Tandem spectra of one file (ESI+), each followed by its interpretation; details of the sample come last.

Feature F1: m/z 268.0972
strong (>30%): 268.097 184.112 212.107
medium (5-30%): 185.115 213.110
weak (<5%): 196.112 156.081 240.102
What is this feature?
The ion is C16H14NO3+. Likely class: Coumarins and derivatives. RT 6.1 min.
Peak formulas, by exact mass: 156.081 = C11H10N+; 184.112 = C13H14N+ loss of C3O3; 196.112 = C14H14N+ loss of C2O3; 212.107 = C14H14NO+ loss of C2O2; 268.097 = C16H14NO3+ precursor

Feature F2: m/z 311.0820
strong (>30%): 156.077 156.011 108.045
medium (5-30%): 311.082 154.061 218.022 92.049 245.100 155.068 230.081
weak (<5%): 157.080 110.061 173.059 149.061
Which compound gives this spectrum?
Putatively Sulfadimethoxine (C12H14N4O4S, [M+H]+): c1cc(N)ccc1S(=O)(=O)Nc1cc(OC)nc(OC)n1 Ambiguous: Sulfadoxine (COc1ncnc(NS(=O)(=O)c2ccc(N)cc2)c1OC) fits too. Class: Benzenoids > Benzene and substituted derivatives. RT 4.4 min.
Peak formulas, by exact mass: 92.049 = C6H6N+; 108.045 = C6H6NO+; 110.061 = C6H8NO+; 154.061 = C6H8N3O2+; 156.011 = C6H6NO2S+; 156.077 = C6H10N3O2+; 218.022 = C6H8N3O4S+ loss of C6H7N; 311.082 = C12H15N4O4S+ precursor

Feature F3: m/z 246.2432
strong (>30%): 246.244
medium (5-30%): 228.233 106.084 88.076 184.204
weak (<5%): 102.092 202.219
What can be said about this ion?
The ion is C14H32NO2+. RT 5.1 min.
Peak formulas, by exact mass: 228.233 = C14H30NO+ loss of H2O; 246.244 = C14H32NO2+ precursor

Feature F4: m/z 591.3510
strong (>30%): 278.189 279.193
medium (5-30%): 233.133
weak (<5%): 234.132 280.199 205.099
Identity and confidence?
Unassigned. RT 5.1 min.

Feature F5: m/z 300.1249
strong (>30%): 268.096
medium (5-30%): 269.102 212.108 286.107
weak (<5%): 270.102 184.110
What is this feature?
Ion C17H18NO4+, likely [M+H]+ of C17H17NO4; structure open. Likely class: Coumarins and derivatives. RT 5.6 min.
Structure candidates for C17H17NO4 [M+H]+, most likely first: COC(=O)c1cc2cc3c4c(c2oc1=O)CCCN4CCC3 (in silico), p=0.20; something else, p=0.80
Peak formulas, by exact mass: 212.108 = C14H14NO+ loss of C3H4O3; 268.096 = C16H14NO3+ loss of CH4O; 286.107 = C16H16NO4+ loss of CH2

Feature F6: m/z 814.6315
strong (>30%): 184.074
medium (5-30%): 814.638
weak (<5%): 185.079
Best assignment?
PC 38:2, C46H88NO8P, [M+H]+; phosphatidylcholine by its class-specific fragments. RT 10.3 min.
Peak formulas, by exact mass: 184.074 = C5H15NO4P+; 814.638 = C46H89NO8P+ precursor

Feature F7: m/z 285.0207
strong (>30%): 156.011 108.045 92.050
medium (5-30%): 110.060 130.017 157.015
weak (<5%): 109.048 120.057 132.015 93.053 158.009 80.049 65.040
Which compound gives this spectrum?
Level 2: Sulfachloropyridazine | C10H9ClN4O2S | [M+H]+ | Clc1ccc(NS(=O)(=O)c2ccc(N)cc2)nn1. (Benzene and substituted derivatives). RT 3.5 min.
Peak formulas, by exact mass: 80.049 = C5H6N+; 92.050 = C6H6N+ (*c1ccc(N)cc1); 108.045 = C6H6NO+; 110.060 = C6H8NO+; 120.057 = C6H6N3+; 130.017 = C4H5ClN3+ (*Nc1ccc(Cl)nn1); 156.011 = C6H6NO2S+ (*S(=O)(=O)c1ccc(N)cc1)

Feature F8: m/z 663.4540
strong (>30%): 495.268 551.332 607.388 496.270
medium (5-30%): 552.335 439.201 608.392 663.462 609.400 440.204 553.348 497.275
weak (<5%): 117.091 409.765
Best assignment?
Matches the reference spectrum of Tris(2,4-di-tert-butylphenyl)phosphate. Formula C42H63O4P, ion [M+H]+, structure CC(C)(C)c1ccc(OP(=O)(Oc2ccc(C(C)(C)C)cc2C(C)(C)C)Oc2ccc(C(C)(C)C)cc2C(C)(C)C)c(C(C)(C)C)c1. (Organic acids and derivatives / Organic phosphoric acids and derivatives). RT 11.8 min.
Peak formulas, by exact mass: 495.268 = C30H40O4P+

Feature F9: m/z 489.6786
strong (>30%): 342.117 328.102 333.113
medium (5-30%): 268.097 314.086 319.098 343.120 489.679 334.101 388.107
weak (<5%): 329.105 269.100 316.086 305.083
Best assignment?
No annotation. RT 6.1 min.

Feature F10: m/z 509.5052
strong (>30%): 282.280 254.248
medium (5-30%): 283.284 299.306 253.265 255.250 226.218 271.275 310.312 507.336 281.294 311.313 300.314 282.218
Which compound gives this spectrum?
Ion C32H65N2O2+, likely [M+H]+ of C32H64N2O2; structure open. Likely class: Fatty Acyls. RT 11.2 min.
Structure candidates for C32H64N2O2 [M+H]+, most likely first: N-[2-(tetradecanoylamino)ethyl]hexadecanamide, CCCCCCCCCCCCCCCC(=O)NCCNC(=O)CCCCCCCCCCCCC, p=0.50; something else, p=0.50
Peak formulas, by exact mass: 226.218 = C14H28NO+; 253.265 = C16H33N2+; 254.248 = C16H32NO+; 271.275 = C16H35N2O+; 282.280 = C18H36NO+; 299.306 = C18H39N2O+; 310.312 = C20H40NO+

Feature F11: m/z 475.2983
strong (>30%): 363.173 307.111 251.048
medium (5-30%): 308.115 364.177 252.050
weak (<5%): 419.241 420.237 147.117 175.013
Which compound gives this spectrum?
Ion C28H44O4P+, likely [M+H]+ of C28H43O4P; structure open. RT 8.3 min.
Structure candidates for C28H43O4P [M+H]+, most likely first: bis(2,4-ditert-butylphenyl) hydrogen phosphate, CC(C)(C)c1ccc(OP(=O)(O)Oc2ccc(C(C)(C)C)cc2C(C)(C)C)c(C(C)(C)C)c1, p=0.30; bis(2,6-ditert-butylphenyl) hydrogen phosphate, CC(C)(C)c1cccc(C(C)(C)C)c1OP(=O)(O)Oc1c(C(C)(C)C)cccc1C(C)(C)C, p=0.07; CC(C)(C)CC(C)(C)c1ccc(OP(=O)(O)Oc2ccc(C(C)(C)CC(C)(C)C)cc2)cc1, p=0.04; bis(3,5-ditert-butylphenyl) hydrogen phosphate, CC(C)(C)c1cc(OP(=O)(O)Oc2cc(C(C)(C)C)cc(C(C)(C)C)c2)cc(C(C)(C)C)c1, p=0.03; something else, p=0.56
Peak formulas, by exact mass: 307.111 = C16H20O4P+; 363.173 = C20H28O4P+

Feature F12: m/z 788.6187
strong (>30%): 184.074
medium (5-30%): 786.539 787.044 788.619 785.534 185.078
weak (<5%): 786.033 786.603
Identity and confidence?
[M+H]+ of PC 36:1, C44H86NO8P (rule-based lipid annotation). RT 10.2 min.
Peak formulas, by exact mass: 184.074 = C5H15NO4P+; 788.619 = C44H87NO8P+ precursor

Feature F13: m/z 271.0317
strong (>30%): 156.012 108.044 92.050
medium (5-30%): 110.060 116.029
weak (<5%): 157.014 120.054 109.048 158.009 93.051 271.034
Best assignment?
Putatively sulfamethizole (C9H10N4O2S2, [M+H]+): Cc1nnc(NS(=O)(=O)c2ccc(N)cc2)s1. Belongs to Benzene and substituted derivatives. RT 3.0 min.
Peak formulas, by exact mass: 92.050 = C6H6N+ (*c1ccc(N)cc1); 108.044 = C6H6NO+; 110.060 = C6H8NO+; 156.012 = C6H6NO2S+ (*S(=O)(=O)c1ccc(N)cc1); 271.034 = C9H11N4O2S2+ precursor

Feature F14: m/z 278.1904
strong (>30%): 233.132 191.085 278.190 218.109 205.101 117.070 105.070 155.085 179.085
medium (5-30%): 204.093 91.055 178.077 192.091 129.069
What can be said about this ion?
The ion is C20H24N+. Likely class: Dibenzocycloheptenes. RT 5.1 min.
Peak formulas, by exact mass: 91.055 = C7H7+; 105.070 = C8H9+; 117.070 = C9H9+; 129.069 = C10H9+; 155.085 = C12H11+; 178.077 = C14H10+•; 179.085 = C14H11+ loss of C6H13N; 191.085 = C15H11+ loss of C5H13N; 204.093 = C16H12+•; 205.101 = C16H13+ loss of C4H11N; 218.109 = C17H14+•; 233.132 = C18H17+ loss of C2H7N; 278.190 = C20H24N+ precursor

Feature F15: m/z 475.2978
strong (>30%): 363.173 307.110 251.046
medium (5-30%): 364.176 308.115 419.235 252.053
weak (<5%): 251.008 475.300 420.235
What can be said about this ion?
Ion C28H44O4P+, likely [M+H]+ of C28H43O4P; structure open. RT 8.3 min.
Structure candidates for C28H43O4P [M+H]+, most likely first: bis(2,4-ditert-butylphenyl) hydrogen phosphate, CC(C)(C)c1ccc(OP(=O)(O)Oc2ccc(C(C)(C)C)cc2C(C)(C)C)c(C(C)(C)C)c1, p=0.30; bis(2,6-ditert-butylphenyl) hydrogen phosphate, CC(C)(C)c1cccc(C(C)(C)C)c1OP(=O)(O)Oc1c(C(C)(C)C)cccc1C(C)(C)C, p=0.07; CC(C)(C)CC(C)(C)c1ccc(OP(=O)(O)Oc2ccc(C(C)(C)CC(C)(C)C)cc2)cc1, p=0.04; bis(3,5-ditert-butylphenyl) hydrogen phosphate, CC(C)(C)c1cc(OP(=O)(O)Oc2cc(C(C)(C)C)cc(C(C)(C)C)c2)cc(C(C)(C)C)c1, p=0.03; something else, p=0.56
Peak formulas, by exact mass: 251.046 = C12H12O4P+; 307.110 = C16H20O4P+; 363.173 = C20H28O4P+; 419.235 = C24H36O4P+ loss of C4H8; 475.300 = C28H44O4P+ precursor

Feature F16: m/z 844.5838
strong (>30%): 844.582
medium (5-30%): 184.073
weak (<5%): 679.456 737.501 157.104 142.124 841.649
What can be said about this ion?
Precursor ion composition C49H83NO8P+; no structure assigned. RT 10.5 min.
Peak formulas, by exact mass: 184.073 = C5H15NO4P+; 844.582 = C49H83NO8P+ precursor

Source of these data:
MS platform: maXis
Preparation in this study: Standard ethanol extraction; C18 reversed-phase UHPLC; Bruker maXis Impact QTOF, positive polarity LC-MS/MS.
Material: standard mix
Run type: standard
Method: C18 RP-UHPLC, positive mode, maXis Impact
Dataset: GFOP - Food - Plate11 grain nut
Keywords: Global FoodOmics, GFOP, food, grain, nut, metabolome
